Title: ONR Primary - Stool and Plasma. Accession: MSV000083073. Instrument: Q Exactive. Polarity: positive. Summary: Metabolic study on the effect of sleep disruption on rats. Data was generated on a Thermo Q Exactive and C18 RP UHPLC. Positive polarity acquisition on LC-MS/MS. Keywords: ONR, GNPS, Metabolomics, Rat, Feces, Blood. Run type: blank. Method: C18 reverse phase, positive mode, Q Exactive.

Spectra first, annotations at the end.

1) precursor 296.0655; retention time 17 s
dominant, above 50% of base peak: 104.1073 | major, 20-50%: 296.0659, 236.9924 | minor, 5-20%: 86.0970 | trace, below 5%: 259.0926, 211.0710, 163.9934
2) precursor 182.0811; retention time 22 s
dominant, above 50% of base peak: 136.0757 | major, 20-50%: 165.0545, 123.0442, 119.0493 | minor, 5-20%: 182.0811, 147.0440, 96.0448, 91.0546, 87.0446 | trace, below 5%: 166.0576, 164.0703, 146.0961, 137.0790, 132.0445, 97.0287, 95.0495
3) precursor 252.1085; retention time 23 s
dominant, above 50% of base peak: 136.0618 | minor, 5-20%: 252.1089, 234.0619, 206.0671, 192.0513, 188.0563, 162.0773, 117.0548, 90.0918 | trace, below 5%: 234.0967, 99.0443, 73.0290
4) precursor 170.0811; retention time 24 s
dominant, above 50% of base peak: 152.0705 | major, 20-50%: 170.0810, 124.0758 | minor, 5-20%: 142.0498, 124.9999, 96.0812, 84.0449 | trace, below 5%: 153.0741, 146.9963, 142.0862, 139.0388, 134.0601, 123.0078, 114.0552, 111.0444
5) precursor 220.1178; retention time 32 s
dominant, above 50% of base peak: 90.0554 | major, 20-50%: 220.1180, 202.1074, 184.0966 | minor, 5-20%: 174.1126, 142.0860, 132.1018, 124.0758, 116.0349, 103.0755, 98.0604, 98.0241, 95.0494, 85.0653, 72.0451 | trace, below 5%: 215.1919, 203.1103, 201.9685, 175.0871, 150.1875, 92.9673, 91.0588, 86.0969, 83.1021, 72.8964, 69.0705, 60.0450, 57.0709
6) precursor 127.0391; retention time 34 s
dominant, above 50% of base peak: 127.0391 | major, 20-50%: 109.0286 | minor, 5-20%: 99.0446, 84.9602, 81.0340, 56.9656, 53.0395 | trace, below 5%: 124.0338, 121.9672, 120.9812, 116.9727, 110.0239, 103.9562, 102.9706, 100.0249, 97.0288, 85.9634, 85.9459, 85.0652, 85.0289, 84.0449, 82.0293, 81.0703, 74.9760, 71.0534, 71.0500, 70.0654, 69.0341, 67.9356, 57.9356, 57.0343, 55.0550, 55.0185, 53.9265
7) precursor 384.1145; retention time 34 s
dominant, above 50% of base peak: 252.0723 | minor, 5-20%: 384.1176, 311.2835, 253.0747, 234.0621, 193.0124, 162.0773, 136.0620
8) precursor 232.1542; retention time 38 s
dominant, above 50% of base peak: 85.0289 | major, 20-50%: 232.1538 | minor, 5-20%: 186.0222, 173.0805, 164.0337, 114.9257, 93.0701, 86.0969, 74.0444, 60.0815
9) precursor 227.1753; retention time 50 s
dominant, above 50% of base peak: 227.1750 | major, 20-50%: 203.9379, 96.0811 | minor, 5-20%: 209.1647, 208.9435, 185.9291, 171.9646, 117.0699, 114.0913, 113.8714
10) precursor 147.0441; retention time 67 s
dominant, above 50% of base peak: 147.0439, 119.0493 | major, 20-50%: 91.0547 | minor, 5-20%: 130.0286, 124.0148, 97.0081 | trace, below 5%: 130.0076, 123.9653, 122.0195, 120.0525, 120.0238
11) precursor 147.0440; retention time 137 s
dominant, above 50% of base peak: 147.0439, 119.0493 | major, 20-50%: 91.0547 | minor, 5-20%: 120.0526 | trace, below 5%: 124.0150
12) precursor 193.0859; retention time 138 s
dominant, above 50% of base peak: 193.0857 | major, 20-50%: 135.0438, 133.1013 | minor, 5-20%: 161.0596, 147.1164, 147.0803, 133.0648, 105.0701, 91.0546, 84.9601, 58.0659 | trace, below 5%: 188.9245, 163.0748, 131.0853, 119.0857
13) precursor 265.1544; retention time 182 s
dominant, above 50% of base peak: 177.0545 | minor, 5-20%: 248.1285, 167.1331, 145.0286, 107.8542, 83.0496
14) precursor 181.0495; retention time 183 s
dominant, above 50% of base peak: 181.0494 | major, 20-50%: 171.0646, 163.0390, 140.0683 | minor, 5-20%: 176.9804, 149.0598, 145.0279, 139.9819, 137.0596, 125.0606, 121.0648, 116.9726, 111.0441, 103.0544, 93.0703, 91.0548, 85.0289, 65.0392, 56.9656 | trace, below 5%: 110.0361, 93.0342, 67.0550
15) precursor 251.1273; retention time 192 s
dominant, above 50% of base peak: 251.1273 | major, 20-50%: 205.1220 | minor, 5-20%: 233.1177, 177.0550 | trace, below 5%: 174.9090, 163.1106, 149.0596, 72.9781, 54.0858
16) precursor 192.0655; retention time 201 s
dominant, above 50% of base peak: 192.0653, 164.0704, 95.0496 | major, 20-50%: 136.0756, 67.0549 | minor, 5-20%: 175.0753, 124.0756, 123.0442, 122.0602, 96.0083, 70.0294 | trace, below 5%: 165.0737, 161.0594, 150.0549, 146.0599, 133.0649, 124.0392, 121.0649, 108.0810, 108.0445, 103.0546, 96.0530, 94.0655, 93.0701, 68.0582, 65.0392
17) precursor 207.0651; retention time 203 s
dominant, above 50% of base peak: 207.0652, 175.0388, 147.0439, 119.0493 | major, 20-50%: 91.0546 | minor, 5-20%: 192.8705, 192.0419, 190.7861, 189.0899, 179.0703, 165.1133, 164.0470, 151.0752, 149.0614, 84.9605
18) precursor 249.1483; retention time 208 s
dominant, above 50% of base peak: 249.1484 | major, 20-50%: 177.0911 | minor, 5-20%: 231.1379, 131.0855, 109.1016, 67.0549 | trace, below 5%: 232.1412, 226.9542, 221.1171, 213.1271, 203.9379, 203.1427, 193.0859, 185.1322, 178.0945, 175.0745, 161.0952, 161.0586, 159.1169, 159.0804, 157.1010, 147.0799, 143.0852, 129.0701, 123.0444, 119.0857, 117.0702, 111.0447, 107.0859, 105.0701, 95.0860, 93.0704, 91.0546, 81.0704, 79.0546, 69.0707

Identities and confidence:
1 (296.0655): [M+K]+ of C8H20NO6P: Glycero-3-phosphocholine, C[N+](C)(C)CCOP(=O)([O-])OCC(O)CO. Class: Glycerophospholipids. (p = 0.95).
Candidates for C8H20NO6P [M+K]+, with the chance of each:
  95% Glycero-3-phosphocholine, C[N+](C)(C)CCOP(=O)([O-])OCC(O)CO
  5% something else
Peak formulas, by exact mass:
  296.0659 C8H20KNO6P+ (precursor)
  236.9924 C5H11KO6P+ (loss of C3H9N)
  104.1073 C5H14NO+ choline
  86.0970 C5H12N+
2 (182.0811): [M+H]+, C9H11NO3, NC(Cc1ccc(O)cc1)C(=O)O, Tyrosine [level 2]. (Carboxylic acids and derivatives).
Peak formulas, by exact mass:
  182.0811 C9H12NO3+ (precursor)
  165.0545 C9H9O3+ (loss of NH3)
  147.0440 C9H7O2+ (loss of H2O + NH3)
  136.0757 C8H10NO+ (loss of CH2O2)
  123.0442 C7H7O2+ (loss of C2H5NO)
  119.0493 C8H7O+ (loss of CH5NO2)
  95.0495 C6H7O+ (loss of C3H5NO2)
  91.0546 C7H7+ (loss of C2H5NO3)
3 (252.1085): [M+H]+ of C10H13N5O3. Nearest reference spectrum Deoxyadenosine, n1(C2CC(O)C(CO)O2)cnc2c(N)ncnc21; the fit is partial, so an isomer is as likely. Compound class: Nucleosides, nucleotides, and analogues / Purine nucleosides.
Peak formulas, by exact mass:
  252.1089 C10H14N5O3+ (precursor)
  136.0618 C5H6N5+
  117.0548 C5H9O3+
  99.0443 C5H7O2+
  73.0290 C3H5O2+
4 (170.0811): The ion is C8H12NO3+.
Peak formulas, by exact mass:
  170.0810 C8H12NO3+ (precursor)
  152.0705 C8H10NO2+ (loss of H2O)
  142.0498 C6H8NO3+ (loss of C2H4)
  124.0758 C7H10NO+ (loss of CH2O2)
  96.0812 C6H10N+ (loss of C2H2O3)
  84.0449 C4H6NO+ (loss of C4H6O2)
5 (220.1178): [M+H]+, C9H17NO5, CC(C)(CO)C(O)C(=O)NCCC(=O)O, pantothenic acid [level 2]. Class: Organic oxygen compounds > Organooxygen compounds.
Peak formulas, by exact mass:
  220.1180 C9H18NO5+ (precursor)
  202.1074 C9H16NO4+ (loss of H2O)
  184.0966 C9H14NO3+ (loss of 2 H2O)
  174.1126 C8H16NO3+ (loss of CH2O2)
  142.0860 C7H12NO2+ (loss of C2H6O3)
  124.0758 C7H10NO+ (loss of C2H8O4)
  116.0349 C4H6NO3+
  103.0755 C5H11O2+
  98.0241 C4H4NO2+
  95.0494 C6H7O+
  90.0554 C3H8NO2+
  86.0969 C5H12N+
  85.0653 C5H9O+
  72.0451 C3H6NO+
  69.0705 C5H9+
  57.0709 C4H9+
6 (127.0391): The ion is C6H7O3+.
Peak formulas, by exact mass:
  127.0391 C6H7O3+ (precursor)
  109.0286 C6H5O2+ (loss of H2O)
  99.0446 C5H7O2+ (loss of CO)
  97.0288 C5H5O2+ (loss of CH2O)
  85.0289 C4H5O2+ (loss of C2H2O)
  81.0340 C5H5O+ (loss of CH2O2)
  71.0500 C4H7O+ (loss of C2O2)
  69.0341 C4H5O+ (loss of C2H2O2)
  55.0550 C4H7+ (loss of C2O3)
  55.0185 C3H3O+ (loss of C3H4O2)
  53.0395 C4H5+ (loss of C2H2O3)
7 (384.1145): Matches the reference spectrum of S-N6-succinyladenosine. Formula C14H17N5O8, ion [M+H]+, structure O=C(O)CC(Nc1ncnc2c1ncn2C1OC(CO)C(O)C1O)C(=O)O. Stereochemistry is not determined. Compound class: Nucleosides, nucleotides, and analogues / Purine nucleosides.
Peak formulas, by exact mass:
  384.1176 C14H18N5O8+ (precursor)
  252.0723 C9H10N5O4+
  162.0773 C7H8N5+
  136.0620 C5H6N5+ protonated adenine
8 (232.1542): Level 3: CAR 4:0 | C11H21NO4 | [M+H]+.
Peak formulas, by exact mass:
  232.1538 C11H22NO4+ (precursor)
  173.0805 C8H13O4+ (loss of C3H9N)
  93.0701 C7H9+
  86.0969 C5H12N+
  85.0289 C4H5O2+
  60.0815 C3H10N+
9 (227.1753): The ion is C12H23N2O2+. (p = 0.92).
Peak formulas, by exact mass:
  227.1750 C12H23N2O2+ (precursor)
  209.1647 C12H21N2O+ (loss of H2O)
  117.0699 C9H9+
  114.0913 C6H12NO+
  96.0811 C6H10N+
10 (147.0441): The ion is C9H7O2+. (p = 1.00).
Peak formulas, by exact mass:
  147.0439 C9H7O2+ (precursor)
  119.0493 C8H7O+ (loss of CO)
  91.0547 C7H7+ (loss of C2O2)
11 (147.0440): The ion is C9H7O2+.
Peak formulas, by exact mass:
  147.0439 C9H7O2+ (precursor)
  119.0493 C8H7O+ (loss of CO)
  91.0547 C7H7+ (loss of C2O2)
12 (193.0859): The ion is C11H13O3+. (p = 1.00).
Peak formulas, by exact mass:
  193.0857 C11H13O3+ (precursor)
  163.0748 C10H11O2+ (loss of CH2O)
  161.0596 C10H9O2+ (loss of CH4O)
  147.0803 C10H11O+ (loss of CH2O2)
  135.0438 C8H7O2+ (loss of C3H6O)
  133.0648 C9H9O+ (loss of C2H4O2)
  131.0853 C10H11+ (loss of CH2O3)
  119.0857 C9H11+ (loss of C2H2O3)
  105.0701 C8H9+ (loss of C3H4O3)
  91.0546 C7H7+
13 (265.1544): The ion is C14H21N2O3+. Class: Cinnamic acids and derivatives. (p = 1.00).
Peak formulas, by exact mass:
  248.1285 C14H18NO3+ (loss of NH3)
  177.0545 C10H9O3+ (loss of C4H12N2)
  145.0286 C9H5O2+
  83.0496 C5H7O+
14 (181.0495): The ion is C9H9O4+.
Candidates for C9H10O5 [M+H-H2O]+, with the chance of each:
  11% Syringic acid, COc1cc(C(=O)O)cc(OC)c1O
  89% something else
Peak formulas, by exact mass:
  181.0494 C9H9O4+ (precursor)
  163.0390 C9H7O3+ (loss of H2O)
  145.0279 C9H5O2+ (loss of 2 H2O)
  137.0596 C8H9O2+ (loss of CO2)
  125.0606 C7H9O2+ (loss of C2O2)
  111.0441 C6H7O2+ (loss of C3H2O2)
  110.0361 C6H6O2+•
  103.0544 C8H7+ (loss of CH2O4)
  93.0703 C7H9+ (loss of C2O4)
  93.0342 C6H5O+ (loss of C3H4O3)
  91.0548 C7H7+ (loss of C2H2O4)
  85.0289 C4H5O2+ (loss of C5H4O2)
  67.0550 C5H7+
  65.0392 C5H5+
15 (251.1273): Best ion formula, uncertain: C14H19O4+. This ion alone may not settle the call. (p = 0.83).
Peak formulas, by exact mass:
  251.1273 C14H19O4+ (precursor)
  233.1177 C14H17O3+ (loss of H2O)
  205.1220 C13H17O2+ (loss of CH2O2)
  177.0550 C10H9O3+ (loss of C4H10O)
  149.0596 C9H9O2+
16 (192.0655): The ion is C10H10NO3+. (p = 0.96).
Peak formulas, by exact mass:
  192.0653 C10H10NO3+ (precursor)
  164.0704 C9H10NO2+ (loss of CO)
  146.0599 C9H8NO+ (loss of CH2O2)
  136.0756 C8H10NO+ (loss of C2O2)
  123.0442 C7H7O2+ (loss of C3H3NO)
  122.0602 C7H8NO+ (loss of C3H2O2)
  108.0810 C7H10N+ (loss of C3O3)
  96.0083 C4H2NO2+ (loss of C6H8O)
  95.0496 C6H7O+ (loss of C4H3NO2)
  70.0294 C3H4NO+
  67.0549 C5H7+
  65.0392 C5H5+
17 (207.0651): Sinapic acid, C11H12O5, [M+H-H2O]+, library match (level 2). SMILES COc1cc(C=CC(=O)O)cc(OC)c1O. Class: Phenylpropanoids and polyketides / Cinnamic acids and derivatives.
Peak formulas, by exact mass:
  207.0652 C11H11O4+ (precursor)
  192.0419 C10H8O4+•
  179.0703 C10H11O3+ (loss of CO)
  175.0388 C10H7O3+ (loss of CH4O)
  147.0439 C9H7O2+ coumaroyl acylium
  119.0493 C8H7O+ (loss of C3H4O3)
  91.0546 C7H7+ benzyl/tropylium
18 (249.1483): The ion is C15H21O3+. (p = 1.00).
Peak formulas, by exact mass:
  249.1484 C15H21O3+ (precursor)
  231.1379 C15H19O2+ (loss of H2O)
  221.1171 C13H17O3+ (loss of C2H4)
  213.1271 C15H17O+ (loss of 2 H2O)
  203.1427 C14H19O+ (loss of CH2O2)
  193.0859 C11H13O3+ (loss of C4H8)
  185.1322 C14H17+ (loss of CH2O2 + H2O)
  177.0911 C11H13O2+ (loss of C4H8O)
  159.1169 C12H15+ (loss of C3H6O3)
  159.0804 C11H11O+ (loss of C4H10O2)
  157.1010 C12H13+ (loss of C3H8O3)
  147.0799 C10H11O+
  143.0852 C11H11+
  131.0855 C10H11+
  129.0701 C10H9+
  123.0444 C7H7O2+
  119.0857 C9H11+
  117.0702 C9H9+
  109.1016 C8H13+
  107.0859 C8H11+
  105.0701 C8H9+
  95.0860 C7H11+
  93.0704 C7H9+
  91.0546 C7H7+
  81.0704 C6H9+
  79.0546 C6H7+
  69.0707 C5H9+
  67.0549 C5H7+
